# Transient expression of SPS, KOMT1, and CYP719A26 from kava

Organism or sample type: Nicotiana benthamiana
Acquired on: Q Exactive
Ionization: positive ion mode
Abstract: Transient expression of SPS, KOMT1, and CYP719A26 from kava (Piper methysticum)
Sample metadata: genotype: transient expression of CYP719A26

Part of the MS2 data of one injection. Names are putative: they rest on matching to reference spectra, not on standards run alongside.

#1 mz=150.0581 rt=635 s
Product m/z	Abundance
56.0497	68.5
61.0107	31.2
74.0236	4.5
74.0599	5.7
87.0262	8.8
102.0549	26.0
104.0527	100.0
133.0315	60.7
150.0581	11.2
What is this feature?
Losses: CH2O2 (formic acid (or H2O + CO)) to 104.0527. Methionine, C5H11NO2S, [M+H]+, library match (level 2). SMILES CSCCC(N)C(=O)O

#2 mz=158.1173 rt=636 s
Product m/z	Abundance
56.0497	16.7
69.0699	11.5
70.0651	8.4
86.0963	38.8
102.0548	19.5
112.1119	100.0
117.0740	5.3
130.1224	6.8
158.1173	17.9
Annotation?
C8H16NO2+; most likely C8H15NO2 as [M+H]+. No structure assigned.
Chance of each structure for C8H15NO2 [M+H]+: 2-(ethenylamino)-4-methylpentanoic acid, C=CNC(CC(C)C)C(=O)O 0.06 | 2-methyl-4-(2-methylpropyl)-1,3-oxazolidin-5-one, CC(C)CC1NC(C)OC1=O 0.04 | not listed 0.90

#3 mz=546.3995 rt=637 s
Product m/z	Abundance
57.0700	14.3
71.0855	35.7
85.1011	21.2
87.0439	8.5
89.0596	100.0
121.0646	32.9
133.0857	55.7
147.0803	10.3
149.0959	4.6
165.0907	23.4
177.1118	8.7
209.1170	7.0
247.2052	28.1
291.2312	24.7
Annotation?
Main product ions: 121.0646 C8H9O+, 71.0855 C5H11+. C29H56NO8+; most likely C29H52O8 as [M+NH4]+. No structure assigned.
Chance of each structure for C29H52O8 [M+NH4]+: CCCCCCCCCc1ccc(OCCOCCOCCOCCOCCOCCOCCO)cc1 0.49 | CCCCCCC(C)(C)c1ccc(OCCOCCOCCOCCOCCOCCOCCO)cc1 0.06 | CCC(C)CCC(CC)c1ccc(OCCOCCOCCOCCOCCOCCOCCO)cc1 0.05 | CC(C)CCCCCCc1ccc(OCCOCCOCCOCCOCCOCCOCCO)cc1 0.03 | not listed 0.37

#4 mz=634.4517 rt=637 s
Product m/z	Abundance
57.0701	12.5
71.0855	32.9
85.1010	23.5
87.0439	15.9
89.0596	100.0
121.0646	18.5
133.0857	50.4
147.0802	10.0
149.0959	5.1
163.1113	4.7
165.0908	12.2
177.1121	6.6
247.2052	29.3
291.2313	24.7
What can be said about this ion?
Nonoxynol-9, C33H60O10, [M+NH4]+, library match (level 2). SMILES CCCCCCCCCc1ccc(OCCOCCOCCOCCOCCOCCOCCOCCOCCO)cc1

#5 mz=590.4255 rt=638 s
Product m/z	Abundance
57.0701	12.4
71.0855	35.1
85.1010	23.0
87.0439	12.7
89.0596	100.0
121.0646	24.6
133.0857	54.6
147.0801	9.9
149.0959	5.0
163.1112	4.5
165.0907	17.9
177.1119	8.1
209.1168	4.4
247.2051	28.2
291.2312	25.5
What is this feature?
Main product ions: 247.2051 C17H27O+, 71.0855 C5H11+. Level 3: related to the [M+NH4]+ ion of Nonoxynol-9, CCCCCCCCCc1ccc(OCCOCCOCCOCCOCCOCCOCCOCCOCCO)cc1, with -C2H4O (-44.0262 Da). Formula C31H56O9, [M+NH4]+.

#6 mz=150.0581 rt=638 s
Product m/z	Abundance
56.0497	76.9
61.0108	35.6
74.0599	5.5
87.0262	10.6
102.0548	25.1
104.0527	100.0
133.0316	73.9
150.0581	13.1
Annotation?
Losses: H3N (ammonia) to 133.0316, CH2O2 (formic acid (or H2O + CO)) to 104.0527. Level 2: Methionine | C5H11NO2S | [M+H]+ | CSCCC(N)C(=O)O

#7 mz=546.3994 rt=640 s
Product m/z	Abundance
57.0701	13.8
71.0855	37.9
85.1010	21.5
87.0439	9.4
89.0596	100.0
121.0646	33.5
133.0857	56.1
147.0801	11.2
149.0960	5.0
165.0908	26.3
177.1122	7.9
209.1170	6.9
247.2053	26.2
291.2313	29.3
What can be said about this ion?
C29H56NO8+; most likely C29H52O8 as [M+NH4]+. No structure assigned.
Chance of each structure for C29H52O8 [M+NH4]+: CCCCCCCCCc1ccc(OCCOCCOCCOCCOCCOCCOCCO)cc1 0.49 | CCCCCCC(C)(C)c1ccc(OCCOCCOCCOCCOCCOCCOCCO)cc1 0.06 | CCC(C)CCC(CC)c1ccc(OCCOCCOCCOCCOCCOCCOCCO)cc1 0.05 | CC(C)CCCCCCc1ccc(OCCOCCOCCOCCOCCOCCOCCO)cc1 0.03 | not listed 0.37

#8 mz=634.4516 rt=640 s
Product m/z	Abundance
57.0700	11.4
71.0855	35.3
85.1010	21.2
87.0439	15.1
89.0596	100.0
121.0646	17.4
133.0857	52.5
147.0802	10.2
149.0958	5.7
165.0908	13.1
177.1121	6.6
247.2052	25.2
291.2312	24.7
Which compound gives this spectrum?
[M+NH4]+ of Nonoxynol-9 (C33H60O10); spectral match. CCCCCCCCCc1ccc(OCCOCCOCCOCCOCCOCCOCCOCCOCCO)cc1

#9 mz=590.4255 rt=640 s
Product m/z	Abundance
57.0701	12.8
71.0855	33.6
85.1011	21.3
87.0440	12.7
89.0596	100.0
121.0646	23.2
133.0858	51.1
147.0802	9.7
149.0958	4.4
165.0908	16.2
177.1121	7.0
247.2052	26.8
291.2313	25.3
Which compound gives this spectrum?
Fragments: 291.2313 C19H31O2+, 247.2052 C17H27O+, 71.0855 C5H11+. Level 3: related to the [M+NH4]+ ion of Nonoxynol-9, CCCCCCCCCc1ccc(OCCOCCOCCOCCOCCOCCOCCOCCOCCO)cc1, with -C2H4O (-44.0262 Da). That gives C31H56O9 ([M+NH4]+).

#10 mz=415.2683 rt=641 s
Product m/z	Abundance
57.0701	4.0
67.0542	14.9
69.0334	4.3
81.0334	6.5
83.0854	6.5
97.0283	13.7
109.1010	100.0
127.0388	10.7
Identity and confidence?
Ion formula C22H39O7+; adduct and structure open.

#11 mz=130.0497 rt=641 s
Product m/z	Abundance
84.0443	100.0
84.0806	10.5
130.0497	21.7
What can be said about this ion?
C5H8NO3+; most likely C5H7NO3 as [M+H]+. No structure assigned.
Chance of each structure for C5H7NO3 [M+H]+: Pyroglutamic acid, O=C1CCC(C(=O)O)N1 0.27 | not listed 0.73

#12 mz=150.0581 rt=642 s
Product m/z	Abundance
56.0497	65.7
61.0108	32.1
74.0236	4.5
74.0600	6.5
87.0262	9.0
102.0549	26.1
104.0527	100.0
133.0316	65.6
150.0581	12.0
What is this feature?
Fragment formulas: 133.0316 C5H9O2S+, 104.0527 C4H10NS+, 102.0549 C4H8NO2+, 87.0262 C4H7S+, 61.0108 C2H5S+, 56.0497 C3H6N+. Methionine, C5H11NO2S, [M+H]+, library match (level 2). SMILES CSCCC(N)C(=O)O

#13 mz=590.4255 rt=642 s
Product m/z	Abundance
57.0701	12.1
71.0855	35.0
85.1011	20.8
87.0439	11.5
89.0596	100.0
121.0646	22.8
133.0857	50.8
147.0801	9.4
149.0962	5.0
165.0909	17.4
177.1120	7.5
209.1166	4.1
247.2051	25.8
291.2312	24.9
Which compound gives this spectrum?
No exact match. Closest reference: Nonoxynol-9, CCCCCCCCCc1ccc(OCCOCCOCCOCCOCCOCCOCCOCCOCCO)cc1 ([M+NH4]+ 634.4525), shifted by -44.0262 (-C2H4O). Formula C31H56O9, [M+NH4]+.

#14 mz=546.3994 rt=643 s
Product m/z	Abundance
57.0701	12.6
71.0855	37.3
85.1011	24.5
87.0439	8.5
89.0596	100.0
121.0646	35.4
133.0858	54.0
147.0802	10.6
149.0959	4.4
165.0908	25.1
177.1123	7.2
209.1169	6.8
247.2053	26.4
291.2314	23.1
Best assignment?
Fragment formulas: 291.2314 C19H31O2+, 247.2053 C17H27O+, 165.0908 C10H13O2+, 121.0646 C8H9O+, 85.1011 C6H13+, 71.0855 C5H11+. C29H56NO8+; most likely C29H52O8 as [M+NH4]+. No structure assigned.
Chance of each structure for C29H52O8 [M+NH4]+: CCCCCCCCCc1ccc(OCCOCCOCCOCCOCCOCCOCCO)cc1 0.49 | CCCCCCC(C)(C)c1ccc(OCCOCCOCCOCCOCCOCCOCCO)cc1 0.06 | CCC(C)CCC(CC)c1ccc(OCCOCCOCCOCCOCCOCCOCCO)cc1 0.05 | CC(C)CCCCCCc1ccc(OCCOCCOCCOCCOCCOCCOCCO)cc1 0.03 | not listed 0.37

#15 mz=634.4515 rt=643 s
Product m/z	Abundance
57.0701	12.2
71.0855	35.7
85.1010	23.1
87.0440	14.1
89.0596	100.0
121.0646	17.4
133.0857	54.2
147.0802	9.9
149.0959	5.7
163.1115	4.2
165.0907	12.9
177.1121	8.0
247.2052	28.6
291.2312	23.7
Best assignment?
Putatively Nonoxynol-9 (C33H60O10, [M+NH4]+): CCCCCCCCCc1ccc(OCCOCCOCCOCCOCCOCCOCCOCCOCCO)cc1

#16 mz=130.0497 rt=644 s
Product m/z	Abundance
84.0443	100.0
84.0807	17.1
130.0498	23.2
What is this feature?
C5H8NO3+; most likely C5H7NO3 as [M+H]+. No structure assigned.
Chance of each structure for C5H7NO3 [M+H]+: Pyroglutamic acid, O=C1CCC(C(=O)O)N1 0.27 | not listed 0.73

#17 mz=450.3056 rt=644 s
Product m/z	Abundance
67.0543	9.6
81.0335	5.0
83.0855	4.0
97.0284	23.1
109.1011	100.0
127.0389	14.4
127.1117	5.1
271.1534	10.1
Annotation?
Fragments: 127.0389 C6H7O3+, 109.1011 C8H13+, 97.0284 C5H5O2+. C22H44NO8+; most likely C22H40O8 as [M+NH4]+. No structure assigned.

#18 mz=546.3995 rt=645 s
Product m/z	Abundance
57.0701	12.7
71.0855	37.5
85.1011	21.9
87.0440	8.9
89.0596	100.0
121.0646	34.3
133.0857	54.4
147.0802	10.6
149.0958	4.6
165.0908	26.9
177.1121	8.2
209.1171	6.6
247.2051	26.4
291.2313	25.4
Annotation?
C29H56NO8+; most likely C29H52O8 as [M+NH4]+. No structure assigned.
Chance of each structure for C29H52O8 [M+NH4]+: CCCCCCCCCc1ccc(OCCOCCOCCOCCOCCOCCOCCO)cc1 0.49 | CCCCCCC(C)(C)c1ccc(OCCOCCOCCOCCOCCOCCOCCO)cc1 0.06 | CCC(C)CCC(CC)c1ccc(OCCOCCOCCOCCOCCOCCOCCO)cc1 0.05 | CC(C)CCCCCCc1ccc(OCCOCCOCCOCCOCCOCCOCCO)cc1 0.03 | not listed 0.37

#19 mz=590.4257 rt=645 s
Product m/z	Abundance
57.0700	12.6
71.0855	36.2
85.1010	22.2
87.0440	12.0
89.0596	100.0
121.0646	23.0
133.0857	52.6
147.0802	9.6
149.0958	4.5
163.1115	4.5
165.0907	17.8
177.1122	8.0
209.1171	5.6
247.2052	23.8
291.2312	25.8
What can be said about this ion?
C31H60NO9+; most likely C31H56O9 as [M+NH4]+. No structure assigned.
Chance of each structure for C31H56O9 [M+NH4]+: CCCCCCCCCc1ccc(OCCOCCOCCOCCOCCOCCOCCOCCO)cc1 0.42 | CCCCCCC(C)(C)c1ccc(OCCOCCOCCOCCOCCOCCOCCOCCO)cc1 0.07 | CCC(C)CCC(CC)c1ccc(OCCOCCOCCOCCOCCOCCOCCOCCO)cc1 0.03 | not listed 0.48

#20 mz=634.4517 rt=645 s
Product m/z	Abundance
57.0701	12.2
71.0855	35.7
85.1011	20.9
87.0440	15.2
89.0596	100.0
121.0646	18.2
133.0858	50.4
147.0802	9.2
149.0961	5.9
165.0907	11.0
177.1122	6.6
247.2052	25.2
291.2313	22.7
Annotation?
Neutral formula C33H60O10 ([M+NH4]+); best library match Nonoxynol-9, SMILES CCCCCCCCCc1ccc(OCCOCCOCCOCCOCCOCCOCCOCCOCCO)cc1.

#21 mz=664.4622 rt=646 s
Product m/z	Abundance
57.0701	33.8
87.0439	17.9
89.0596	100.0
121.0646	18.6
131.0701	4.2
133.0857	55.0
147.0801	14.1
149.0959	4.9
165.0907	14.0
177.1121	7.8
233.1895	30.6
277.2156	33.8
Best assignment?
Level 3: related to the [M+NH4]+ ion of Nonoxynol-9, CCCCCCCCCc1ccc(OCCOCCOCCOCCOCCOCCOCCOCCOCCO)cc1, with +CH2O (+30.0106 Da). So [M+NH4]+ of C34H62O11. The link is tentative.

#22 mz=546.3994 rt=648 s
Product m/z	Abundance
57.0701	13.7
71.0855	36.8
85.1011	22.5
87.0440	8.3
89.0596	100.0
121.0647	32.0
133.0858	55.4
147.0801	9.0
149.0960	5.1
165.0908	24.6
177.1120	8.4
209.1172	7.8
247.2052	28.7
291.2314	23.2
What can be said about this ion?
C29H56NO8+; most likely C29H52O8 as [M+NH4]+. No structure assigned.
Chance of each structure for C29H52O8 [M+NH4]+: CCCCCCCCCc1ccc(OCCOCCOCCOCCOCCOCCOCCO)cc1 0.49 | CCCCCCC(C)(C)c1ccc(OCCOCCOCCOCCOCCOCCOCCO)cc1 0.06 | CCC(C)CCC(CC)c1ccc(OCCOCCOCCOCCOCCOCCOCCO)cc1 0.05 | CC(C)CCCCCCc1ccc(OCCOCCOCCOCCOCCOCCOCCO)cc1 0.03 | not listed 0.37

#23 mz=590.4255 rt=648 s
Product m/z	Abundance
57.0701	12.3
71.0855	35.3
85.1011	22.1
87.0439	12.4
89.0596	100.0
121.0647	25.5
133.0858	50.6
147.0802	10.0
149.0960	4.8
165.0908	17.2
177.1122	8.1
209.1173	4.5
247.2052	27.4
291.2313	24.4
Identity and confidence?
Main product ions: 247.2052 C17H27O+, 71.0855 C5H11+. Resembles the [M+NH4]+ spectrum of Nonoxynol-9 (CCCCCCCCCc1ccc(OCCOCCOCCOCCOCCOCCOCCOCCOCCO)cc1, m/z 634.4525); the precursor differs by -C2H4O. That gives C31H56O9 ([M+NH4]+).

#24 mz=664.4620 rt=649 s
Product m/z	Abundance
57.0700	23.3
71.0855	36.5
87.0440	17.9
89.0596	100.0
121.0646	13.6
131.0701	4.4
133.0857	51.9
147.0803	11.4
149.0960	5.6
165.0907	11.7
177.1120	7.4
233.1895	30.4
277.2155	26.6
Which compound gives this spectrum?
Fragment formulas: 133.0857 C6H13O3+, 89.0596 C4H9O2+. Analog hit: Nonoxynol-9 | CCCCCCCCCc1ccc(OCCOCCOCCOCCOCCOCCOCCOCCOCCO)cc1 | [M+NH4]+ | delta +30.0106 | +CH2O. So [M+NH4]+ of C34H62O11. The formula is firmer than the structure.

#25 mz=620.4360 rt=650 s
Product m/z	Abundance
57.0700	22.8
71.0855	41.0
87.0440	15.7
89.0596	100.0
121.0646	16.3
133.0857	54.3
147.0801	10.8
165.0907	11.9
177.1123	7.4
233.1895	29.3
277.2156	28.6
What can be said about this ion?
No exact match. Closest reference: Nonoxynol-9, CCCCCCCCCc1ccc(OCCOCCOCCOCCOCCOCCOCCOCCOCCO)cc1 ([M+NH4]+ 634.4525), shifted by -14.0157 (-CH2). Likely C32H58O10, observed as [M+NH4]+. Suggests one CH2 fewer (demethylated form or lower homolog). The scaffold is a hypothesis.
